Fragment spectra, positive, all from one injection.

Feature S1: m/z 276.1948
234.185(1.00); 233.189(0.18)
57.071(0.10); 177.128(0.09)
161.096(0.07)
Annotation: Composition C17H26NO2+; not identified further. tR 13.1 min. Energy setting: 35.

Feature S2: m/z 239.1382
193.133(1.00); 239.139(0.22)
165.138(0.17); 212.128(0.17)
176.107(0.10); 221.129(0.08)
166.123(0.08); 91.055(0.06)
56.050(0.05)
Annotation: Composition C12H19N2O3+; not identified further. Likely class: Carboxylic acids and derivatives. tR 13.1 min. Energy setting: 35.
Candidates for C12H18N2O3 [M+H]+, with the chance of each: 4% O=C(O)C1C2CNCC(C2)C2CCCC(=O)N21; 4% 2-amino-6-(2-formyl-5-methylpyrrol-1-yl)hexanoic acid, Cc1ccc(C=O)n1CCCCC(N)C(=O)O (in silico); 3% O=C(O)C1CC2(CN1)CC1(CCCC1)NC2=O; 89% not listed

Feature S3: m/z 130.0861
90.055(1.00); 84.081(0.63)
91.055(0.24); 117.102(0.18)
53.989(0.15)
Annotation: Composition C6H12NO2+; not identified further. tR 13.2 min. Energy setting: 35.
Candidates for C6H11NO2 [M+H]+, with the chance of each: 19% 2-(prop-1-en-2-ylamino)propanoic acid, C=C(C)NC(C)C(=O)O; 3% Pipecolic acid, O=C(O)C1CCCCN1; 3% 2-(propan-2-ylideneamino)propanoic acid, CC(C)=NC(C)C(=O)O (in silico); 75% not listed

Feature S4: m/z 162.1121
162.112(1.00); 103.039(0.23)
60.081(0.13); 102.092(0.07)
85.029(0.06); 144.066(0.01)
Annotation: Composition C7H16NO3+; not identified further. tR 13.5 min. Energy setting: 35.

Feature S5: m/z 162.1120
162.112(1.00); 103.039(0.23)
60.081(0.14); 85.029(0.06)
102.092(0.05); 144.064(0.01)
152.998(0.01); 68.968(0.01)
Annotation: Composition C7H16NO3+; not identified further. tR 13.1 min. Energy setting: 35.

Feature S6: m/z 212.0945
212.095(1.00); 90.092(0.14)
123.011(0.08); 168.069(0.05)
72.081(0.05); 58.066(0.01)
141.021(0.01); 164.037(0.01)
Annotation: Composition C7H18NO4S+; not identified further. tR 13.3 min. Energy setting: 35.

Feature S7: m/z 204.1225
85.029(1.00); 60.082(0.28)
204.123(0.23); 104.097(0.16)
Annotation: Composition C9H18NO4+; not identified further. tR 12.9 min. Energy setting: 35.

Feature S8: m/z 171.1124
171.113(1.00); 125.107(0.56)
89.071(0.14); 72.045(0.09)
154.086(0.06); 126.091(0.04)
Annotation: Composition C8H15N2O2+; not identified further. tR 13.3 min. Energy setting: 35.

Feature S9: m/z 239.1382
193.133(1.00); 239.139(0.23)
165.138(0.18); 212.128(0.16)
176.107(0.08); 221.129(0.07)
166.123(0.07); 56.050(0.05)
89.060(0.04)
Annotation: Composition C12H19N2O3+; not identified further. tR 12.7 min. Energy setting: 35.
Candidates for C12H18N2O3 [M+H]+, with the chance of each: 4% O=C(O)C1C2CNCC(C2)C2CCCC(=O)N21; 4% 2-amino-6-(2-formyl-5-methylpyrrol-1-yl)hexanoic acid, Cc1ccc(C=O)n1CCCCC(N)C(=O)O (in silico); 3% O=C(O)C1CC2(CN1)CC1(CCCC1)NC2=O; 89% not listed

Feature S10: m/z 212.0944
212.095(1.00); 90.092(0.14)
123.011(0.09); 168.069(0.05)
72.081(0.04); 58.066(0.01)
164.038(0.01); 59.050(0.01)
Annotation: Composition C7H18NO4S+; not identified further. tR 12.9 min. Energy setting: 35.

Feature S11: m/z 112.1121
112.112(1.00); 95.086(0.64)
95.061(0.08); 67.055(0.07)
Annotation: Composition C7H14N+; not identified further. tR 13.3 min. Energy setting: 35.

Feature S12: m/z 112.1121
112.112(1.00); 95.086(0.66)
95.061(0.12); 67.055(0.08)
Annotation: Composition C7H14N+; not identified further. tR 12.9 min. Energy setting: 35.

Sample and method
Source: Mus musculus
Mass spectrometer: Thermo Q Exactive Orbitrap
Method: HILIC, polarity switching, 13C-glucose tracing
Material: placenta
Genotype: Akita (diabetic dam)
Run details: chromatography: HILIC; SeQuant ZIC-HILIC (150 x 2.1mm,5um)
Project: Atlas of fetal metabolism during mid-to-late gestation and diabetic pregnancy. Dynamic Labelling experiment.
